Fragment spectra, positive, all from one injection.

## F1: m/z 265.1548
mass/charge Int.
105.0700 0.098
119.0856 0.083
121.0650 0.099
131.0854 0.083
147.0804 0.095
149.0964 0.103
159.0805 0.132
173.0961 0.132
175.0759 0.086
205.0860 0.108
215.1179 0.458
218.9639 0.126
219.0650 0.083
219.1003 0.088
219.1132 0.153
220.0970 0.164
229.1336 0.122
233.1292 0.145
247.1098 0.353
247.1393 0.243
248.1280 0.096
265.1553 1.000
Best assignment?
The ion is C14H21N2O3+. Another ion of the same compound would help confirm this. (p = 0.95). Eluted at 143 s.
Peaks: 105.0700 = C8H9+; 119.0856 = C9H11+; 121.0650 = C8H9O+; 131.0854 = C10H11+; 147.0804 = C10H11O+; 149.0964 = C10H13O+; 159.0805 = C11H11O+; 173.0961 = C12H13O+ loss of C2H8N2O2; 175.0759 = C11H11O2+ loss of C3H10N2O; 205.0860 = C12H13O3+ loss of C2H8N2; 215.1179 = C13H15N2O+ loss of CH6O2; 219.1132 = C12H15N2O2+ loss of C2H6O; 220.0970 = C12H14NO3+ loss of C2H7N; 229.1336 = C14H17N2O+ loss of 2 H2O; 233.1292 = C13H17N2O2+ loss of CH4O; 248.1280 = C14H18NO3+ loss of NH3; 265.1553 = precursor

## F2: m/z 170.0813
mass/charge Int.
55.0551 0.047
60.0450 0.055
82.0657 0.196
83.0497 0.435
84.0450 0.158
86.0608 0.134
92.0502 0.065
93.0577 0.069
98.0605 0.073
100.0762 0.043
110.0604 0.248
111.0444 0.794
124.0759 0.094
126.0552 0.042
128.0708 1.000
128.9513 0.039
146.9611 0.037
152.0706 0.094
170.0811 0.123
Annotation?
The ion is C8H12NO3+. May be an in-source fragment. (p = 1.00). Eluted at 71 s.
Peaks: 55.0551 = C4H7+; 60.0450 = C2H6NO+; 82.0657 = C5H8N+ loss of C3H4O3; 83.0497 = C5H7O+ loss of C3H5NO2; 84.0450 = C4H6NO+ loss of C4H6O2; 86.0608 = C4H8NO+ loss of C4H4O2; 92.0502 = C6H6N+ loss of C2H6O3; 98.0605 = C5H8NO+ loss of C3H4O2; 100.0762 = C5H10NO+ loss of C3H2O2; 110.0604 = C6H8NO+ loss of C2H4O2; 111.0444 = C6H7O2+ loss of C2H5NO; 124.0759 = C7H10NO+ loss of CH2O2; 126.0552 = C6H8NO2+ loss of C2H4O; 128.0708 = C6H10NO2+ loss of C2H2O; 152.0706 = C8H10NO2+ loss of H2O; 170.0811 = precursor

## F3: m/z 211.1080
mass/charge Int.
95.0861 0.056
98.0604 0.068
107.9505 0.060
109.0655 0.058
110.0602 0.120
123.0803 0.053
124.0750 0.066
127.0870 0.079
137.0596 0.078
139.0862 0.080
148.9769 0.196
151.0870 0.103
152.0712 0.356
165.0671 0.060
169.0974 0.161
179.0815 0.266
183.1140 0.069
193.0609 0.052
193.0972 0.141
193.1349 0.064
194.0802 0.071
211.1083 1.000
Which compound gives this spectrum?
The ion is C10H15N2O3+. (p = 0.98). Eluted at 62 s.
Peaks: 95.0861 = C7H11+; 98.0604 = C5H8NO+; 109.0655 = C7H9O+; 110.0602 = C6H8NO+; 123.0803 = C8H11O+ loss of C2H4N2O2; 127.0870 = C6H11N2O+ loss of C4H4O2; 137.0596 = C8H9O2+ loss of C2H6N2O; 139.0862 = C7H11N2O+ loss of C3H4O2; 151.0870 = C8H11N2O+ loss of C2H4O2; 152.0712 = C8H10NO2+ loss of C2H5NO; 165.0671 = C8H9N2O2+ loss of C2H6O; 169.0974 = C8H13N2O2+ loss of C2H2O; 179.0815 = C9H11N2O2+ loss of CH4O; 183.1140 = C9H15N2O2+ loss of CO; 193.0972 = C10H13N2O2+ loss of H2O; 211.1083 = precursor

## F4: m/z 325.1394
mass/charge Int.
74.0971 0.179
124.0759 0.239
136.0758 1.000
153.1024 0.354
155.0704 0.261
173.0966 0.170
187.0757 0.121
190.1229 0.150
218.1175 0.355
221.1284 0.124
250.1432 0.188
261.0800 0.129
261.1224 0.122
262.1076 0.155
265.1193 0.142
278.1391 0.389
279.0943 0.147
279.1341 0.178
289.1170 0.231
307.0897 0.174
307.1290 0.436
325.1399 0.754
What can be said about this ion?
The ion is C15H21N2O6+. (p = 0.98). Eluted at 116 s.
Peaks: 74.0971 = C4H12N+; 124.0759 = C7H10NO+; 136.0758 = C8H10NO+; 153.1024 = C8H13N2O+; 155.0704 = C8H11O3+; 173.0966 = C12H13O+; 187.0757 = C12H11O2+; 190.1229 = C12H16NO+; 218.1175 = C13H16NO2+; 221.1284 = C12H17N2O2+; 262.1076 = C14H16NO4+ loss of CH5NO2; 265.1193 = C13H17N2O4+ loss of C2H4O2; 279.1341 = C14H19N2O4+ loss of CH2O2; 307.1290 = C15H19N2O5+ loss of H2O; 325.1399 = precursor

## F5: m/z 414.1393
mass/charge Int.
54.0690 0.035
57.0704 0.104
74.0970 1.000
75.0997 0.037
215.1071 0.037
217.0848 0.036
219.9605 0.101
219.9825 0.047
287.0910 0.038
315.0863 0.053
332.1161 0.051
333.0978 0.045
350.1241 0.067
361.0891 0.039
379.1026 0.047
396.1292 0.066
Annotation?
C19H23ClF2N3O3+ fits the precursor and fragments; [M+H]+ of C19H22ClF2N3O3. Structure not assigned. Eluted at 135 s.
Peaks: 57.0704 = C4H9+; 74.0970 = C4H12N+; 332.1161 = C17H19ClN3O2+ loss of C2H4F2O; 333.0978 = C18H16ClF2N2+ loss of CH7NO3; 350.1241 = C18H19ClF2N3+ loss of CH2O2 + H2O; 379.1026 = C19H18ClF2N2O2+ loss of H2O + NH3; 396.1292 = C19H21ClF2N3O2+ loss of H2O

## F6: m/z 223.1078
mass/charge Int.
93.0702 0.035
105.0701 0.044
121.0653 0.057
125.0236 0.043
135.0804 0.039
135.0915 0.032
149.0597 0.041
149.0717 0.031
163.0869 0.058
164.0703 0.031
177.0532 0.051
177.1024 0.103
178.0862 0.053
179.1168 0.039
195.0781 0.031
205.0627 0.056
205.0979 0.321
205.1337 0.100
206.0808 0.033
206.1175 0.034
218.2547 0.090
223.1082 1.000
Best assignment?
The ion is C11H15N2O3+. (p = 0.98). Eluted at 85 s.
Peaks: 93.0702 = C7H9+; 105.0701 = C8H9+; 121.0653 = C8H9O+; 125.0236 = C6H5O3+ loss of C5H10N2; 135.0804 = C9H11O+ loss of C2H4N2O2; 135.0915 = C8H11N2+ loss of C3H4O3; 149.0597 = C9H9O2+ loss of C2H6N2O; 149.0717 = C8H9N2O+ loss of C3H6O2; 163.0869 = C9H11N2O+ loss of C2H4O2; 164.0703 = C9H10NO2+ loss of C2H5NO; 177.1024 = C10H13N2O+ loss of CH2O2; 178.0862 = C10H12NO2+ loss of CH3NO; 205.0979 = C11H13N2O2+ loss of H2O; 206.0808 = C11H12NO3+ loss of NH3; 223.1082 = precursor

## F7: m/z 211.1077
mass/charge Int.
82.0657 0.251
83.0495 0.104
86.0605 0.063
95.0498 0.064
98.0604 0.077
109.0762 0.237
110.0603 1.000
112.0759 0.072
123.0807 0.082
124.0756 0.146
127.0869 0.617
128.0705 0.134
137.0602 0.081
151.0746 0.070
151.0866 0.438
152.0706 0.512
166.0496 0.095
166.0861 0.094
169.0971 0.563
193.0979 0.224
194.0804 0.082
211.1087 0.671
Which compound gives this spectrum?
The ion is C10H15N2O3+. (p = 0.99). Eluted at 91 s.
Peaks: 82.0657 = C5H8N+; 83.0495 = C5H7O+; 86.0605 = C4H8NO+; 95.0498 = C6H7O+; 98.0604 = C5H8NO+; 109.0762 = C6H9N2+; 110.0603 = C6H8NO+; 112.0759 = C6H10NO+ loss of C4H5NO2; 123.0807 = C8H11O+ loss of C2H4N2O2; 124.0756 = C7H10NO+ loss of C3H5NO2; 127.0869 = C6H11N2O+ loss of C4H4O2; 128.0705 = C6H10NO2+ loss of C4H5NO; 137.0602 = C8H9O2+ loss of C2H6N2O; 151.0866 = C8H11N2O+ loss of C2H4O2; 152.0706 = C8H10NO2+ loss of C2H5NO; 166.0496 = C8H8NO3+ loss of C2H7N; 166.0861 = C9H12NO2+ loss of CH3NO; 169.0971 = C8H13N2O2+ loss of C2H2O; 193.0979 = C10H13N2O2+ loss of H2O; 211.1087 = precursor

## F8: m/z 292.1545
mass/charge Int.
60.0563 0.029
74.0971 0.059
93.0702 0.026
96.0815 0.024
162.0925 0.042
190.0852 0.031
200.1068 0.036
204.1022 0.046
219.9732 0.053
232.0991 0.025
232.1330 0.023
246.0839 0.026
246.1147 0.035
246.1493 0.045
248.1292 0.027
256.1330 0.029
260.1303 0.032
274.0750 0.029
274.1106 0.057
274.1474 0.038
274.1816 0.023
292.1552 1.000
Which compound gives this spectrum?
The ion is C16H22NO4+. (p = 0.92). Eluted at 109 s.
Peaks: 74.0971 = C4H12N+; 93.0702 = C7H9+; 96.0815 = C6H10N+; 162.0925 = C10H12NO+; 200.1068 = C13H14NO+ loss of C3H8O3; 204.1022 = C12H14NO2+ loss of C4H8O2; 232.1330 = C14H18NO2+ loss of C2H4O2; 246.1493 = C15H20NO2+ loss of CH2O2; 248.1292 = C14H18NO3+ loss of C2H4O; 256.1330 = C16H18NO2+ loss of 2 H2O; 292.1552 = precursor
Structure candidates for C16H21NO4 [M+H]+, most likely first: 32% 4-cyano-4-(3,4-dimethoxyphenyl)-5-methylhexanoic acid, COc1ccc(C(C#N)(CCC(=O)O)C(C)C)cc1OC; 68% other

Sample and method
Source given for the study: environmental samples
MS platform: Q Exactive HF
Preparation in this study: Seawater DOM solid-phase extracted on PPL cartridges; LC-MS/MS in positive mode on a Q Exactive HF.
Sample: method: LC-MS/MS positive mode, Q Exactive HF; extract: PPL solid-phase extraction; material: seawater dissolved organic matter; setting: ocean cast 67
Dataset: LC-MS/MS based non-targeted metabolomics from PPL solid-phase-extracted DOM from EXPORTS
